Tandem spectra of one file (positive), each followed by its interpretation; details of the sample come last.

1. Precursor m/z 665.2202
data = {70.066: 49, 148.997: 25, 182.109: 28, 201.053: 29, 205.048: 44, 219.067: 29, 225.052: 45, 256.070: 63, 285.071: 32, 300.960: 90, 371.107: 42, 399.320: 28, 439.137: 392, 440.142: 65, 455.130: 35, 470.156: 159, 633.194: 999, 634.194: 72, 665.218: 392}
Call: Ion C33H38NaO13+, likely [M+Na]+ of C33H38O13; structure open. (p = 0.95). Elutes at 5.9 min. Energy setting: 40.
Peak assignments: m/z 665.218 C33H38NaO13+ (precursor); m/z 633.194 C32H34NaO12+; m/z 439.137 C22H24NaO8+; m/z 225.052 C12H10NaO3+; m/z 205.048 C9H10NaO4+

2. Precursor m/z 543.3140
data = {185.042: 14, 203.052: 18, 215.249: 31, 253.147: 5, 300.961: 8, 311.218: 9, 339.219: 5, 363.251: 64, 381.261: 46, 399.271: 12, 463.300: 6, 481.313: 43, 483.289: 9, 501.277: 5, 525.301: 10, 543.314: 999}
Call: Ion C26H48NaO10+, likely [M+Na]+ of C26H48O10; structure open. (p = 0.94). Elutes at 5.9 min. Energy setting: 40.
Peak assignments: m/z 543.314 C26H48NaO10+ (precursor); m/z 481.313 C25H46NaO7+; m/z 399.271 C20H40NaO6+; m/z 381.261 C20H38NaO5+; m/z 363.251 C20H36NaO4+; m/z 185.042 C6H10NaO5+

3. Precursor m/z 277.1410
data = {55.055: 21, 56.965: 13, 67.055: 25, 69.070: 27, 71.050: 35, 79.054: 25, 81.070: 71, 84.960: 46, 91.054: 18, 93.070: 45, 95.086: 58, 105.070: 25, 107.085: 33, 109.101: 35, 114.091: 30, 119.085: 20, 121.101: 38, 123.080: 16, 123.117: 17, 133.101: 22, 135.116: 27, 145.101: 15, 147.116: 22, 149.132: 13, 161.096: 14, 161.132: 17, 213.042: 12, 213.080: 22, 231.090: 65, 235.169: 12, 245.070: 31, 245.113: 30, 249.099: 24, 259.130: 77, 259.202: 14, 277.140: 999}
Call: Ion C14H22NaO4+, likely [M+Na]+ of C14H22O4; structure open. (p = 0.96). Elutes at 5.9 min. Energy setting: 40.
Peak assignments: m/z 277.140 C14H22NaO4+ (precursor); m/z 259.130 C14H20NaO3+; m/z 161.096 C11H13O+; m/z 149.132 C11H17+; m/z 145.101 C11H13+; m/z 133.101 C10H13+; m/z 123.117 C9H15+; m/z 123.080 C8H11O+; m/z 121.101 C9H13+; m/z 119.085 C9H11+; m/z 109.101 C8H13+; m/z 107.085 C8H11+; m/z 105.070 C8H9+; m/z 95.086 C7H11+; m/z 93.070 C7H9+; m/z 91.054 C7H7+; m/z 81.070 C6H9+; m/z 79.054 C6H7+; m/z 71.050 C4H7O+; m/z 69.070 C5H9+; m/z 67.055 C5H7+; m/z 55.055 C4H7+

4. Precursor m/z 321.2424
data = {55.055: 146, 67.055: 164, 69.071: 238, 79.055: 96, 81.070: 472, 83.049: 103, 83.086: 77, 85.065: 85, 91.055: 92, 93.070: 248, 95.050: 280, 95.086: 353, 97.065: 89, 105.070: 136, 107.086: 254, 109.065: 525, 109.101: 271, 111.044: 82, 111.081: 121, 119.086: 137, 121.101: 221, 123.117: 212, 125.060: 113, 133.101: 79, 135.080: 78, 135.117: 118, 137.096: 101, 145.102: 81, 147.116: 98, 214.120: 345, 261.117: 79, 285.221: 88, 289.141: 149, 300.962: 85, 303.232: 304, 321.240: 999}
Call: Ion C20H33O3+, likely [M+H]+ of C20H32O3; structure open. (p = 0.84). Elutes at 5.9 min. Energy setting: 40.
Peak assignments: m/z 321.240 C20H33O3+ (precursor); m/z 303.232 C20H31O2+; m/z 285.221 C20H29O+; m/z 147.116 C11H15+; m/z 145.102 C11H13+; m/z 137.096 C9H13O+; m/z 135.117 C10H15+; m/z 135.080 C9H11O+; m/z 133.101 C10H13+; m/z 125.060 C7H9O2+; m/z 123.117 C9H15+; m/z 121.101 C9H13+; m/z 119.086 C9H11+; m/z 111.081 C7H11O+; m/z 111.044 C6H7O2+; m/z 109.101 C8H13+; m/z 109.065 C7H9O+; m/z 107.086 C8H11+; m/z 105.070 C8H9+; m/z 97.065 C6H9O+; m/z 95.086 C7H11+; m/z 95.050 C6H7O+; m/z 93.070 C7H9+; m/z 91.055 C7H7+; m/z 85.065 C5H9O+; m/z 83.086 C6H11+; m/z 83.049 C5H7O+; m/z 81.070 C6H9+; m/z 79.055 C6H7+; m/z 69.071 C5H9+; m/z 67.055 C5H7+; m/z 55.055 C4H7+
Chance of each structure for C20H32O3 [M+H]+: CC1=CC(=O)CC2C1(C)CCC(C)C2(C)CCC(C)CC(=O)O, p=22%; something else, p=78%

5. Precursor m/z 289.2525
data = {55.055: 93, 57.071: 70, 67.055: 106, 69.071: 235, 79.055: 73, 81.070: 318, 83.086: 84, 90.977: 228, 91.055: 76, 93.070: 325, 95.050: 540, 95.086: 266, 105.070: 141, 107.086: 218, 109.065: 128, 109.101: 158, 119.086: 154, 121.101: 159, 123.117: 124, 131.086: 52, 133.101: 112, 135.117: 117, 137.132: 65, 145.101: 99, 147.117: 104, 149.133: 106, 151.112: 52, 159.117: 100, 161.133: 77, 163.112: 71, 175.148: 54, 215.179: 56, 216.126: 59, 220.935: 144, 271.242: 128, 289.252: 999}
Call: Ion formula C20H33O+; adduct and structure open. (p = 1.00). Elutes at 6.0 min. Energy setting: 40.
Peak assignments: m/z 289.252 C20H33O+ (precursor); m/z 271.242 C20H31+; m/z 215.179 C16H23+; m/z 175.148 C13H19+; m/z 163.112 C11H15O+; m/z 161.133 C12H17+; m/z 159.117 C12H15+; m/z 151.112 C10H15O+; m/z 149.133 C11H17+; m/z 147.117 C11H15+; m/z 145.101 C11H13+; m/z 137.132 C10H17+; m/z 135.117 C10H15+; m/z 133.101 C10H13+; m/z 131.086 C10H11+; m/z 123.117 C9H15+; m/z 121.101 C9H13+; m/z 119.086 C9H11+; m/z 109.101 C8H13+; m/z 109.065 C7H9O+; m/z 107.086 C8H11+; m/z 105.070 C8H9+; m/z 95.086 C7H11+; m/z 95.050 C6H7O+; m/z 93.070 C7H9+; m/z 91.055 C7H7+; m/z 83.086 C6H11+; m/z 81.070 C6H9+; m/z 79.055 C6H7+; m/z 69.071 C5H9+; m/z 67.055 C5H7+; m/z 57.071 C4H9+; m/z 55.055 C4H7+

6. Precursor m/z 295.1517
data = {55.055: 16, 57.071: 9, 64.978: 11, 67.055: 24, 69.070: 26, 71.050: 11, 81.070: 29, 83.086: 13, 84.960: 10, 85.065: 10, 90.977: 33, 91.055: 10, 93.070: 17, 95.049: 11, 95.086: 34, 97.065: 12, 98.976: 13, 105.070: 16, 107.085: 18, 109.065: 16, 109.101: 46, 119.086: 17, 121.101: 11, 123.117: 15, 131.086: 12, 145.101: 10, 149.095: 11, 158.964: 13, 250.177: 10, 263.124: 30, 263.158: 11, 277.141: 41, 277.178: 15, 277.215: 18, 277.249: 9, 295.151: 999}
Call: Ion C14H24NaO5+, likely [M+Na]+ of C14H24O5; structure open. (p = 0.94). Elutes at 6.0 min. Energy setting: 40.
Peak assignments: m/z 295.151 C14H24NaO5+ (precursor); m/z 277.141 C14H22NaO4+; m/z 149.095 C8H14NaO+; m/z 145.101 C11H13+; m/z 131.086 C10H11+; m/z 123.117 C9H15+; m/z 121.101 C9H13+; m/z 119.086 C9H11+; m/z 109.101 C8H13+; m/z 109.065 C7H9O+; m/z 107.085 C8H11+; m/z 105.070 C8H9+; m/z 97.065 C6H9O+; m/z 95.086 C7H11+; m/z 95.049 C6H7O+; m/z 93.070 C7H9+; m/z 91.055 C7H7+; m/z 85.065 C5H9O+; m/z 83.086 C6H11+; m/z 81.070 C6H9+; m/z 71.050 C4H7O+; m/z 69.070 C5H9+; m/z 67.055 C5H7+; m/z 57.071 C4H9+; m/z 55.055 C4H7+

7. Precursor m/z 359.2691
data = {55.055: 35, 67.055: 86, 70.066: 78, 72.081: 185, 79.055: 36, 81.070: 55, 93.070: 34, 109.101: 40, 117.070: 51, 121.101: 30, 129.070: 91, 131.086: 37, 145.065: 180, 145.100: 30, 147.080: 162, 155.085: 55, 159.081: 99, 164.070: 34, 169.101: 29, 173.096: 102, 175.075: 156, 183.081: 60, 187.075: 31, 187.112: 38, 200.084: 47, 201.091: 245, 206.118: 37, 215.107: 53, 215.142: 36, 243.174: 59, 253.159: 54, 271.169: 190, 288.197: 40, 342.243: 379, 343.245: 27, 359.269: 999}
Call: Tentative composition C22H35N2O2+. (p = 0.76). Elutes at 6.0 min. Energy setting: 40.
Peak assignments: m/z 359.269 C22H35N2O2+ (precursor); m/z 342.243 C22H32NO2+; m/z 288.197 C18H26NO2+; m/z 271.169 C18H23O2+; m/z 243.174 C17H23O+; m/z 215.107 C14H15O2+; m/z 206.118 C12H16NO2+; m/z 201.091 C13H13O2+; m/z 200.084 C13H12O2+•; m/z 187.112 C13H15O+; m/z 187.075 C12H11O2+; m/z 183.081 C13H11O+; m/z 175.075 C11H11O2+; m/z 173.096 C12H13O+; m/z 169.101 C13H13+; m/z 164.070 C9H10NO2+; m/z 159.081 C11H11O+; m/z 155.085 C12H11+; m/z 147.080 C10H11O+; m/z 145.065 C10H9O+; m/z 131.086 C10H11+; m/z 129.070 C10H9+; m/z 121.101 C9H13+; m/z 117.070 C9H9+; m/z 109.101 C8H13+; m/z 93.070 C7H9+; m/z 81.070 C6H9+; m/z 79.055 C6H7+; m/z 72.081 C4H10N+; m/z 70.066 C4H8N+; m/z 67.055 C5H7+; m/z 55.055 C4H7+

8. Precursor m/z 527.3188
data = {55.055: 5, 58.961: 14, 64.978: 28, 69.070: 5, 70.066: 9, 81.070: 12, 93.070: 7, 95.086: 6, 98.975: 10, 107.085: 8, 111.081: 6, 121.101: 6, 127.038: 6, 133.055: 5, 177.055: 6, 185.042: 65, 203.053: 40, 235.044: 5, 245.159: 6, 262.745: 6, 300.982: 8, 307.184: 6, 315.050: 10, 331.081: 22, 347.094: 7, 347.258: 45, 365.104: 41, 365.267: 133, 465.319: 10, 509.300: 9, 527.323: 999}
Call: Ion C26H48NaO9+, likely [M+Na]+ of C26H48O9; structure open. (p = 0.94). Elutes at 6.0 min. Energy setting: 40.
Peak assignments: m/z 527.323 C26H48NaO9+ (precursor); m/z 465.319 C25H46NaO6+; m/z 365.267 C20H38NaO4+; m/z 347.258 C20H36NaO3+; m/z 203.053 C6H12NaO6+; m/z 185.042 C6H10NaO5+; m/z 177.055 C10H9O3+; m/z 127.038 C4H8NaO3+; m/z 121.101 C9H13+; m/z 111.081 C7H11O+; m/z 107.085 C8H11+; m/z 95.086 C7H11+; m/z 93.070 C7H9+; m/z 81.070 C6H9+

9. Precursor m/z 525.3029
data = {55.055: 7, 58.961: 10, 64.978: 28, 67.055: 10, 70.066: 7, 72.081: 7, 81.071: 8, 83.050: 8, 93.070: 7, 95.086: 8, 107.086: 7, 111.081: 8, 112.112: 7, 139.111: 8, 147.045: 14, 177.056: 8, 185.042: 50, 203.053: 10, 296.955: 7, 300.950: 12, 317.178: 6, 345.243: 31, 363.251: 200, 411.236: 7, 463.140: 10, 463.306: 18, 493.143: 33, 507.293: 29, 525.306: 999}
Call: Ion C26H46NaO9+, likely [M+Na]+ of C26H46O9; structure open. (p = 0.94). Elutes at 6.0 min. Energy setting: 40.
Peak assignments: m/z 525.306 C26H46NaO9+ (precursor); m/z 507.293 C26H44NaO8+; m/z 463.306 C25H44NaO6+; m/z 363.251 C20H36NaO4+; m/z 203.053 C6H12NaO6+; m/z 185.042 C6H10NaO5+; m/z 177.056 C10H9O3+; m/z 147.045 C9H7O2+; m/z 95.086 C7H11+; m/z 83.050 C5H7O+; m/z 81.071 C6H9+; m/z 67.055 C5H7+

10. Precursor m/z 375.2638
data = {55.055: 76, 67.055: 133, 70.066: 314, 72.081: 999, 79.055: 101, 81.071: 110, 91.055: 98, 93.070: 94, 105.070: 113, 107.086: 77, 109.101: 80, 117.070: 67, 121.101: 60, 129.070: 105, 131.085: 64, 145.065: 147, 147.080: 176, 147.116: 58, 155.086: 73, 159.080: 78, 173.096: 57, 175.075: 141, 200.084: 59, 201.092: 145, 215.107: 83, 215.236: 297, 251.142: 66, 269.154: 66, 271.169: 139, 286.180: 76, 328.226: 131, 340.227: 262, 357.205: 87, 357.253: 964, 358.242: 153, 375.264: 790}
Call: Ion formula C22H35N2O3+; adduct and structure open. (p = 0.99). Elutes at 6.1 min. Energy setting: 40.
Peak assignments: m/z 375.264 C22H35N2O3+ (precursor); m/z 357.253 C22H33N2O2+; m/z 340.227 C22H30NO2+; m/z 286.180 C18H24NO2+; m/z 271.169 C18H23O2+; m/z 215.107 C14H15O2+; m/z 201.092 C13H13O2+; m/z 175.075 C11H11O2+; m/z 173.096 C12H13O+; m/z 159.080 C11H11O+; m/z 155.086 C12H11+; m/z 147.116 C11H15+; m/z 147.080 C10H11O+; m/z 145.065 C10H9O+; m/z 131.085 C10H11+; m/z 129.070 C10H9+; m/z 121.101 C9H13+; m/z 117.070 C9H9+; m/z 109.101 C8H13+; m/z 107.086 C8H11+; m/z 105.070 C8H9+; m/z 93.070 C7H9+; m/z 91.055 C7H7+; m/z 81.071 C6H9+; m/z 79.055 C6H7+; m/z 72.081 C4H10N+; m/z 70.066 C4H8N+; m/z 67.055 C5H7+; m/z 55.055 C4H7+

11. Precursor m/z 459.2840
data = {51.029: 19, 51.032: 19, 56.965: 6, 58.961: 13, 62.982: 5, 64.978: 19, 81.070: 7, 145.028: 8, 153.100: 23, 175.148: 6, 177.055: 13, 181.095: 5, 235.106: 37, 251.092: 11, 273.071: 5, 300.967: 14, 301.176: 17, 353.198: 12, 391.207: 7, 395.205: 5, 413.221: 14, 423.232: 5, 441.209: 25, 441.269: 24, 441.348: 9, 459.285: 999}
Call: Not annotated. Elutes at 6.1 min. Energy setting: 40.

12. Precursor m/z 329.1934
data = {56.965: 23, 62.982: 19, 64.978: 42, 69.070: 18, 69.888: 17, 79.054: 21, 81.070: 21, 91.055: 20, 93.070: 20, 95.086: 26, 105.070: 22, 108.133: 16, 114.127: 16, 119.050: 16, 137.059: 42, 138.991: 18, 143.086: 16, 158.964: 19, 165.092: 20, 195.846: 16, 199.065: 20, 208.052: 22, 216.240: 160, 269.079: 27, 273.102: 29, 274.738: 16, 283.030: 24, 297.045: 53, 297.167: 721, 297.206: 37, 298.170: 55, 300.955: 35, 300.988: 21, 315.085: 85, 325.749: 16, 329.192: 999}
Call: No confident match or formula. Elutes at 6.1 min. Energy setting: 40.

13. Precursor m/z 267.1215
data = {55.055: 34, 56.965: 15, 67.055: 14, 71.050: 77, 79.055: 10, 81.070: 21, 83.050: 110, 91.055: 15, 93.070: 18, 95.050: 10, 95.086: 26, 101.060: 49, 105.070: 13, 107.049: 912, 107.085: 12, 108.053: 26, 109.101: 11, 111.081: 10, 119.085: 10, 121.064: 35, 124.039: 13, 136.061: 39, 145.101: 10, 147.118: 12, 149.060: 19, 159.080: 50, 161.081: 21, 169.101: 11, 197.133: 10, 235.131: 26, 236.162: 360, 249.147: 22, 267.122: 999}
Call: Ion formula C14H19O5+; adduct and structure open. (p = 0.99). Elutes at 6.1 min. Energy setting: 40.
Peak assignments: m/z 267.122 C14H19O5+ (precursor); m/z 159.080 C11H11O+; m/z 107.049 C7H7O+; m/z 101.060 C5H9O2+; m/z 83.050 C5H7O+; m/z 71.050 C4H7O+

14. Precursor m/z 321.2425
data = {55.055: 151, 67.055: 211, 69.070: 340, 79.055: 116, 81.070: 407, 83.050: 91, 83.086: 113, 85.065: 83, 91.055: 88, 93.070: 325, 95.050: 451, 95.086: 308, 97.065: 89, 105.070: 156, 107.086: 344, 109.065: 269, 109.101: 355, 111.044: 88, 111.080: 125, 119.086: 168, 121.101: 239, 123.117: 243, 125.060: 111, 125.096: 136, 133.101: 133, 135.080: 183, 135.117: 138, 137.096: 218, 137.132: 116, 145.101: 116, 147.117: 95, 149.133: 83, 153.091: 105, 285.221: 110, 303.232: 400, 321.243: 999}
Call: Ion formula C20H33O3+; adduct and structure open. (p = 1.00). Elutes at 6.1 min. Energy setting: 40.
Peak assignments: m/z 321.243 C20H33O3+ (precursor); m/z 303.232 C20H31O2+; m/z 285.221 C20H29O+; m/z 153.091 C9H13O2+; m/z 149.133 C11H17+; m/z 147.117 C11H15+; m/z 145.101 C11H13+; m/z 137.132 C10H17+; m/z 137.096 C9H13O+; m/z 135.117 C10H15+; m/z 135.080 C9H11O+; m/z 133.101 C10H13+; m/z 125.096 C8H13O+; m/z 125.060 C7H9O2+; m/z 123.117 C9H15+; m/z 121.101 C9H13+; m/z 119.086 C9H11+; m/z 111.080 C7H11O+; m/z 111.044 C6H7O2+; m/z 109.101 C8H13+; m/z 109.065 C7H9O+; m/z 107.086 C8H11+; m/z 105.070 C8H9+; m/z 97.065 C6H9O+; m/z 95.086 C7H11+; m/z 95.050 C6H7O+; m/z 93.070 C7H9+; m/z 91.055 C7H7+; m/z 85.065 C5H9O+; m/z 83.086 C6H11+; m/z 83.050 C5H7O+; m/z 81.070 C6H9+; m/z 79.055 C6H7+; m/z 69.070 C5H9+; m/z 67.055 C5H7+; m/z 55.055 C4H7+

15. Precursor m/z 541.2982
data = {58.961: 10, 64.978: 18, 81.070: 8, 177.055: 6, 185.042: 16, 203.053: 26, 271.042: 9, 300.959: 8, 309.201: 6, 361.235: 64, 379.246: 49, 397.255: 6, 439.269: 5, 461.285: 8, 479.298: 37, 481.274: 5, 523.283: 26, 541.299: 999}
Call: Ion C26H46NaO10+, likely [M+Na]+ of C26H46O10; structure open. (p = 0.98). Elutes at 6.2 min. Energy setting: 40.
Peak assignments: m/z 541.299 C26H46NaO10+ (precursor); m/z 479.298 C25H44NaO7+; m/z 379.246 C20H36NaO5+; m/z 361.235 C20H34NaO4+; m/z 271.042 C9H12NaO8+; m/z 203.053 C6H12NaO6+; m/z 185.042 C6H10NaO5+; m/z 177.055 C10H9O3+; m/z 81.070 C6H9+

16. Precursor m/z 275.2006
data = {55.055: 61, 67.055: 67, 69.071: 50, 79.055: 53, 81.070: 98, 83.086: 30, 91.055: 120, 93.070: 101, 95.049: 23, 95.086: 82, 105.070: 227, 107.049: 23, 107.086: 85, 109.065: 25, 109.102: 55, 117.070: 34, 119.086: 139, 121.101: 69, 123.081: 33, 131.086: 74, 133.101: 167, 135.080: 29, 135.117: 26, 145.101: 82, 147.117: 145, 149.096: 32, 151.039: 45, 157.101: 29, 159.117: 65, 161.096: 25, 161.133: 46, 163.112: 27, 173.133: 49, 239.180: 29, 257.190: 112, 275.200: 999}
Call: Ion formula C18H27O2+; adduct and structure open. Class: Fatty Acyls. (p = 1.00). Elutes at 6.2 min. Energy setting: 40.
Peak assignments: m/z 275.200 C18H27O2+ (precursor); m/z 257.190 C18H25O+; m/z 239.180 C18H23+; m/z 173.133 C13H17+; m/z 163.112 C11H15O+; m/z 161.133 C12H17+; m/z 161.096 C11H13O+; m/z 159.117 C12H15+; m/z 157.101 C12H13+; m/z 149.096 C10H13O+; m/z 147.117 C11H15+; m/z 145.101 C11H13+; m/z 135.117 C10H15+; m/z 135.080 C9H11O+; m/z 133.101 C10H13+; m/z 131.086 C10H11+; m/z 123.081 C8H11O+; m/z 121.101 C9H13+; m/z 119.086 C9H11+; m/z 117.070 C9H9+; m/z 109.102 C8H13+; m/z 109.065 C7H9O+; m/z 107.086 C8H11+; m/z 107.049 C7H7O+; m/z 105.070 C8H9+; m/z 95.086 C7H11+; m/z 95.049 C6H7O+; m/z 93.070 C7H9+; m/z 91.055 C7H7+; m/z 83.086 C6H11+; m/z 81.070 C6H9+; m/z 79.055 C6H7+; m/z 69.071 C5H9+; m/z 67.055 C5H7+; m/z 55.055 C4H7+

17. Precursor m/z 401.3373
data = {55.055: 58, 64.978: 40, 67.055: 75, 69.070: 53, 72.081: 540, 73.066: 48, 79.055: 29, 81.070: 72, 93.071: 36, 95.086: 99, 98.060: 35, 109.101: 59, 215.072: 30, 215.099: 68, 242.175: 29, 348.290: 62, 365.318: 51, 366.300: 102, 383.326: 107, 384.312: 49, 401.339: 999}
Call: Ion C22H45N2O4+, likely [M+H]+ of C22H44N2O4; structure open. (p = 0.94). Elutes at 6.2 min. Energy setting: 40.
Peak assignments: m/z 401.339 C22H45N2O4+ (precursor); m/z 384.312 C22H42NO4+; m/z 383.326 C22H43N2O3+; m/z 366.300 C22H40NO3+; m/z 365.318 C22H41N2O2+; m/z 348.290 C22H38NO2+; m/z 242.175 C13H24NO3+; m/z 109.101 C8H13+; m/z 98.060 C5H8NO+; m/z 95.086 C7H11+; m/z 93.071 C7H9+; m/z 81.070 C6H9+; m/z 79.055 C6H7+; m/z 73.066 C4H9O+; m/z 72.081 C4H10N+; m/z 69.070 C5H9+; m/z 67.055 C5H7+; m/z 55.055 C4H7+

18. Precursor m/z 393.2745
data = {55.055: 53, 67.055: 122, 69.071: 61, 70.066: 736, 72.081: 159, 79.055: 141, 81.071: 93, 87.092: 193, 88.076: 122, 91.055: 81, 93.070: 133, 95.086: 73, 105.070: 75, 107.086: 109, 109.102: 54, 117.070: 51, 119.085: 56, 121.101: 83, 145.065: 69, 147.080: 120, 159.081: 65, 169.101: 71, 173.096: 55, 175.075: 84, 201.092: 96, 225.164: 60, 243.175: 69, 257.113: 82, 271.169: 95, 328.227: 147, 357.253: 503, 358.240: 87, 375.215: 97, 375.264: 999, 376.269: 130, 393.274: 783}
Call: Ion formula C22H37N2O4+; adduct and structure open. (p = 0.99). Elutes at 6.2 min. Energy setting: 40.
Peak assignments: m/z 393.274 C22H37N2O4+ (precursor); m/z 375.264 C22H35N2O3+; m/z 358.240 C22H32NO3+; m/z 357.253 C22H33N2O2+; m/z 328.227 C21H30NO2+; m/z 243.175 C17H23O+; m/z 201.092 C13H13O2+; m/z 175.075 C11H11O2+; m/z 173.096 C12H13O+; m/z 169.101 C13H13+; m/z 159.081 C11H11O+; m/z 147.080 C10H11O+; m/z 145.065 C10H9O+; m/z 121.101 C9H13+; m/z 119.085 C9H11+; m/z 117.070 C9H9+; m/z 109.102 C8H13+; m/z 107.086 C8H11+; m/z 105.070 C8H9+; m/z 95.086 C7H11+; m/z 93.070 C7H9+; m/z 91.055 C7H7+; m/z 88.076 C4H10NO+; m/z 87.092 C4H11N2+; m/z 81.071 C6H9+; m/z 79.055 C6H7+; m/z 72.081 C4H10N+; m/z 70.066 C4H8N+; m/z 69.071 C5H9+; m/z 67.055 C5H7+; m/z 55.055 C4H7+

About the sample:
Sample origin: Triticum aestivum
MS platform: Thermo Q Exactive HF-X Orbitrap
Method: positive polarity, C18
Strain: Zhoumai 22
Extract: 80% methanol
Material: grain
Run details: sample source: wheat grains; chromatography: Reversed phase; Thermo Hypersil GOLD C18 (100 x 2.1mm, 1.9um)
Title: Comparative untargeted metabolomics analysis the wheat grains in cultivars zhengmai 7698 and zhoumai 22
